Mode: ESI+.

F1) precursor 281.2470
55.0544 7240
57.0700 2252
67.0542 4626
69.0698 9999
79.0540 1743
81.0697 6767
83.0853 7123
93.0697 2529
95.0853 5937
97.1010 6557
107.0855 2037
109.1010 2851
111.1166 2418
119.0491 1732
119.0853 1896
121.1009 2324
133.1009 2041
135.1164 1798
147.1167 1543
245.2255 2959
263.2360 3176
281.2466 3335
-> Composition C18H33O2+; not identified further. Observed at 5.9 min.

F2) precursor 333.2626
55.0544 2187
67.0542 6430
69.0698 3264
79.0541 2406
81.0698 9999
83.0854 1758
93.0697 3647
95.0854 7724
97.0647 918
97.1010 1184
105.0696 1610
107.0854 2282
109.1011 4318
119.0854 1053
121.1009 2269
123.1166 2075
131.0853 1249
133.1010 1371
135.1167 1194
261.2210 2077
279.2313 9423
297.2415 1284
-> C18H37O5+; most likely C18H36O5 as [M+H]+. No structure assigned. Observed at 5.9 min.
Possible structures for C18H36O5 [M+H]+ (probability): CCCCCC(O)C(O)CC(O)CCCCCCCCC(=O)O (in silico) 0.05 | 9,10,13-trihydroxystearic acid, CCCCCC(O)CCC(O)C(O)CCCCCCCC(=O)O 0.04 | 9,12,13-trihydroxyoctadecanoic acid, CCCCCC(O)C(O)CCC(O)CCCCCCCC(=O)O (in silico) 0.03 | other 0.88

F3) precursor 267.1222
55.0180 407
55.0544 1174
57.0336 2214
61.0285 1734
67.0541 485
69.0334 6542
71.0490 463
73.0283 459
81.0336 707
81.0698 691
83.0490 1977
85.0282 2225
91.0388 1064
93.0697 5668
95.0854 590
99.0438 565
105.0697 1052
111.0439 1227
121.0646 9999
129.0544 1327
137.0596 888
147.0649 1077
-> Composition C14H19O5+; not identified further. Observed at 5.9 min.
Possible structures for C14H20O6 [M+H-H2O]+ (probability): Cc1ccc(C2OC(CO)C(O)C(C(O)CO)O2)cc1 0.06 | Cc1ccc(C2OCC(O)C(C(O)C(O)CO)O2)cc1 0.06 | other 0.88

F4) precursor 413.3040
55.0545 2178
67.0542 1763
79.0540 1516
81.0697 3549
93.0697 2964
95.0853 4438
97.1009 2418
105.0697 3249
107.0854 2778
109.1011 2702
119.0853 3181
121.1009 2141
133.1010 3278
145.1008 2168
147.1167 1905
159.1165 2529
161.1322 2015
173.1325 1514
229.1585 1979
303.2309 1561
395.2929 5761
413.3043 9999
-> Composition C27H41O3+; not identified further. Observed at 5.9 min.

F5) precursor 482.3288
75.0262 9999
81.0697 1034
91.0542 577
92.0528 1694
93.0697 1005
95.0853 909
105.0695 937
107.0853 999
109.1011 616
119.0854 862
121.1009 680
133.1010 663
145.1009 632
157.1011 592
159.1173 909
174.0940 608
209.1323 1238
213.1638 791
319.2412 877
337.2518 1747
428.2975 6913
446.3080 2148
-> C27H48NO4S+; most likely C27H47NO4S as [M+H]+. No structure assigned. Likely class: Steroids and steroid derivatives. Observed at 6.0 min.
Possible structures for C27H47NO4S [M+H]+ (probability): CSCCNC(=O)CCC(C)C1CCC2C3C(O)CC4CC(O)CCC4(C)C3CC(O)C12C 0.45 | CSCCNC(=O)CCC(C)C1CCC2C3C(O)C(O)C4CC(O)CCC4(C)C3CCC12C 0.14 | CSCCNC(=O)CCC(C)C1C(O)CC2C3C(O)CC4CC(O)CCC4(C)C3CCC21C (in silico) 0.03 | other 0.38

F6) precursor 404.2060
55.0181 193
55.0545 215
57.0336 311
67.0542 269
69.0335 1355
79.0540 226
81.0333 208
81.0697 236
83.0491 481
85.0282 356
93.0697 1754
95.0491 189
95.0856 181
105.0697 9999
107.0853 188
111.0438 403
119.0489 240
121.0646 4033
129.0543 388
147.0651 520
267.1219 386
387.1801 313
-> C22H30NO6+; most likely C22H26O6 as [M+NH4]+. No structure assigned. Observed at 6.0 min.
Possible structures for C22H26O6 [M+NH4]+ (probability): Cc1ccc(C2OC3COC(c4ccc(C)cc4)OC3C(C(O)CO)O2)cc1 0.47 | Cc1ccc(C2OCC(C(O)C(O)C3COC(c4ccc(C)cc4)O3)O2)cc1 0.09 | Cc1ccccc1C1OC2COC(c3ccccc3C)OC2C(C(O)CO)O1 0.04 | Cc1ccc(C2OCC(C3OC(c4ccc(C)cc4)OC3C(O)CO)O2)cc1 0.03 | other 0.37

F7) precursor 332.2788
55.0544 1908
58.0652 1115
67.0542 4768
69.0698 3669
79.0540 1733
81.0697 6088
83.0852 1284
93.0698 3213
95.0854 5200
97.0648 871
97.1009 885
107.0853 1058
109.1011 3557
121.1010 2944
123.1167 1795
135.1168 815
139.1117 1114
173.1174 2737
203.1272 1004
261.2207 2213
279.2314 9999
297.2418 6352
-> Composition C18H38NO4+; not identified further. Likely class: Fatty Acyls. Observed at 6.0 min.

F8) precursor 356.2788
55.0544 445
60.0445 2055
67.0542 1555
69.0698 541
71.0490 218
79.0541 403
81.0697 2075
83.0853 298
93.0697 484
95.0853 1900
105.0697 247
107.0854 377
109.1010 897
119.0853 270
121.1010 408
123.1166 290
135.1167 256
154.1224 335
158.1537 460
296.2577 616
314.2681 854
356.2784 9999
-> Composition C20H38NO4+; not identified further. Observed at 6.0 min.

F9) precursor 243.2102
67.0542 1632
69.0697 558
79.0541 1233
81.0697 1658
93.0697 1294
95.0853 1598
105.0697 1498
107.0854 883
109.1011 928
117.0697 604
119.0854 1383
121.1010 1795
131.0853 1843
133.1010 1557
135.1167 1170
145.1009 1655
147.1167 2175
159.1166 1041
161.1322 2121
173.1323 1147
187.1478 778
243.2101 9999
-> Composition C18H27+; not identified further. Observed at 6.0 min.

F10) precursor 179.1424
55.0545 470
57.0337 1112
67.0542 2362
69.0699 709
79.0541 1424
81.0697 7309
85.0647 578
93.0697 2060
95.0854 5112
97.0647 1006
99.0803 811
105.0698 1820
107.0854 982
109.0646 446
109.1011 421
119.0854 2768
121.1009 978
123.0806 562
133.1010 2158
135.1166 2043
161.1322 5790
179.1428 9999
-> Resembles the [M+H-2H2O]+ spectrum of 12-Hydroxy lauric acid (O=C(O)CCCCCCCCCCCO, m/z 181.1587); the precursor differs by -H2. Ion formula C12H19O+. The link is tentative. Observed at 6.0 min.

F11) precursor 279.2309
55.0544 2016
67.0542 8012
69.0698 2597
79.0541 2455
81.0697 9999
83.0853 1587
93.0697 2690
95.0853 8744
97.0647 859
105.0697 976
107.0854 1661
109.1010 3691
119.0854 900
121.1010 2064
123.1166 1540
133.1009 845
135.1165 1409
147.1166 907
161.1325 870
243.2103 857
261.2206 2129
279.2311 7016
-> Composition C18H31O2+; not identified further. Likely class: Fatty Acyls. May be an in-source fragment. Observed at 6.0 min.

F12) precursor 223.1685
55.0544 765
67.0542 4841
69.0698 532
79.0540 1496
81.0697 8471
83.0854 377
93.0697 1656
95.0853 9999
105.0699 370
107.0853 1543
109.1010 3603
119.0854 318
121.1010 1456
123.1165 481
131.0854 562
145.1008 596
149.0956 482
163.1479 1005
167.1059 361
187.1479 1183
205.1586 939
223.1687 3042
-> Composition C14H23O2+; not identified further. Observed at 6.0 min.

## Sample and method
Organism: Mus musculus
MS platform: Q Exactive
Preparation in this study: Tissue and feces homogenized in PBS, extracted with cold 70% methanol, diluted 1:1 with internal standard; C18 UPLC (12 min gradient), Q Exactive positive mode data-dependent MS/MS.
Extract: 70% methanol
Genotype: heterozygous Baat knockout
Material: feces
Project: BAAT knockout mouse metabolome
